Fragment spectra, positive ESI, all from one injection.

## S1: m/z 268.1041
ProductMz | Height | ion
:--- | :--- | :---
88.1126 | 2.1 | 
119.0344 | 2.9 | 
136.0617 | 100.0 | C5H6N5+
149.0237 | 22.4 | 
204.1240 | 3.2 | 
268.1033 | 35.9 | C10H14N5O4+ (precursor)
Ion formula C10H14N5O4+; adduct and structure open. Confidence 1.00. It comes off at 21 s.

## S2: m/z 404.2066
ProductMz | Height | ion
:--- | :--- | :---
69.0351 | 2.4 | 
105.0706 | 26.5 | C8H9+
121.0653 | 23.5 | C8H9O+
129.0544 | 4.2 | C6H9O3+
147.0653 | 6.1 | C6H11O4+
267.1237 | 15.3 | C14H19O5+
281.1028 | 2.9 | 
325.2480 | 2.2 | 
369.1714 | 3.0 | 
387.1823 | 100.0 | C22H27O6+
404.2086 | 18.0 | C22H30NO6+ (precursor)
Ion C22H30NO6+, likely [M+NH4]+ of C22H26O6; structure open. Confidence 0.99. It comes off at 32 s.
Structure candidates for C22H26O6 [M+NH4]+, most likely first: Cc1ccc(C2OC3COC(c4ccc(C)cc4)OC3C(C(O)CO)O2)cc1: 47%; Cc1cccc(C2OC3COC(c4cccc(C)c4)OC3C(C(O)CO)O2)c1: 6%; Cc1ccccc1C1OC2COC(c3ccccc3C)OC2C(C(O)CO)O1: 5%; Cc1ccc(C2OCC(C3OC(c4ccc(C)cc4)OC3C(O)CO)O2)cc1: 4%; none of these: 38%

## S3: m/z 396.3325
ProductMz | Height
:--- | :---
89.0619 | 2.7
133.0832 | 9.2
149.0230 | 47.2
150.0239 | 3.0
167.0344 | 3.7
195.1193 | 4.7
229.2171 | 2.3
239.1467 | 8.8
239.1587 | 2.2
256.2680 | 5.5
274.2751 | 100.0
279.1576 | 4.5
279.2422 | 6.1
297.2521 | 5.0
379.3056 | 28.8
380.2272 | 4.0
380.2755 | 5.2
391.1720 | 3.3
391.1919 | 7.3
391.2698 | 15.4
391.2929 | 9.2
Unknown. It comes off at 70 s.

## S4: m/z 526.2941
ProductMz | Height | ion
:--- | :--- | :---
385.2743 | 100.0 | C25H37O3+
448.3430 | 15.1 | 
455.1710 | 2.6 | 
455.2489 | 7.3 | 
472.3438 | 9.6 | 
508.2820 | 3.5 | 
526.2944 | 68.0 | C27H45NO7P+ (precursor)
Fragments are those of a lysophosphatidylethanolamine. Mass fits LPE 22:6, C27H44NO7P, as [M+H]+. It comes off at 71 s.

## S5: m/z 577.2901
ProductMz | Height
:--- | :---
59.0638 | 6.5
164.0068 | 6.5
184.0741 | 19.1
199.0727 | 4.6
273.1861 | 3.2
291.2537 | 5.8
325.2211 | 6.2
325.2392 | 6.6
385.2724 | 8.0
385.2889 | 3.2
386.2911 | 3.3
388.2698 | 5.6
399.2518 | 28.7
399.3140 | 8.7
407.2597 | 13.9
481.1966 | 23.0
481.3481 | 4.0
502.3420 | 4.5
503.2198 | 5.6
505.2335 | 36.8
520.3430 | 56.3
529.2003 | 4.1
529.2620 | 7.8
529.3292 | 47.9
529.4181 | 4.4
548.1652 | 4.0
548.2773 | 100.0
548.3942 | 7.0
No confident match or formula. It comes off at 74 s.

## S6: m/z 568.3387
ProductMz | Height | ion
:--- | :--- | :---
104.1078 | 2.3 | C5H14NO+
125.0006 | 1.5 | 
184.0737 | 50.9 | C5H15NO4P+
371.2264 | 1.4 | 
449.3455 | 2.6 | 
513.2968 | 1.4 | 
525.1816 | 1.2 | 
526.3302 | 1.3 | 
530.2346 | 22.9 | 
530.3389 | 2.1 | 
542.3436 | 3.5 | 
542.4292 | 7.2 | 
544.3395 | 25.8 | 
544.4310 | 1.4 | 
550.3333 | 5.1 | 
568.3425 | 100.0 | C30H51NO7P+ (precursor)
lysophosphatidylcholine; LPC 22:6; C30H50NO7P; [M+H]+. It comes off at 76 s.

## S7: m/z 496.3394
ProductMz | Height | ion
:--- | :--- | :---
124.9995 | 5.0 | C2H6O4P+
184.0731 | 97.2 | C5H15NO4P+
301.1419 | 11.3 | C11H26O7P+
341.2675 | 2.1 | 
400.2604 | 2.3 | 
400.3441 | 52.1 | C23H46NO4+
415.2114 | 8.2 | 
455.1649 | 2.3 | 
471.2739 | 7.6 | 
472.2728 | 2.6 | 
478.3288 | 3.3 | 
488.3094 | 2.8 | 
489.2276 | 26.1 | 
489.3562 | 2.7 | 
496.3416 | 100.0 | C24H51NO7P+ (precursor)
Ion formula C24H51NO7P+; adduct and structure open. Class: Glycerophospholipids. Confidence 0.99. It comes off at 84 s.

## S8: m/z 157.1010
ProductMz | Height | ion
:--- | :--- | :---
115.0541 | 33.3 | C9H7+
115.0908 | 4.4 | 
128.0603 | 3.5 | 
129.0695 | 7.9 | C10H9+
141.0710 | 82.7 | 
142.0776 | 100.0 | C11H10+•
155.0791 | 2.3 | 
157.1005 | 50.8 | C12H13+ (precursor)
Ion formula C12H13+; adduct and structure open. Confidence 1.00. It comes off at 90 s.

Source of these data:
Organism or sample type: Mus musculus
This injection: time: 1 year old; material: retinal tissue; genotype: Abca1/Abcg1 double knockout, cone specific
Data set: Metabolomics Workbench ST000682 - GNPS - Retinal tissue knockout to study efflux of cholesterol (AGCA1/G1 double KO - TY and LysM cre) - part II
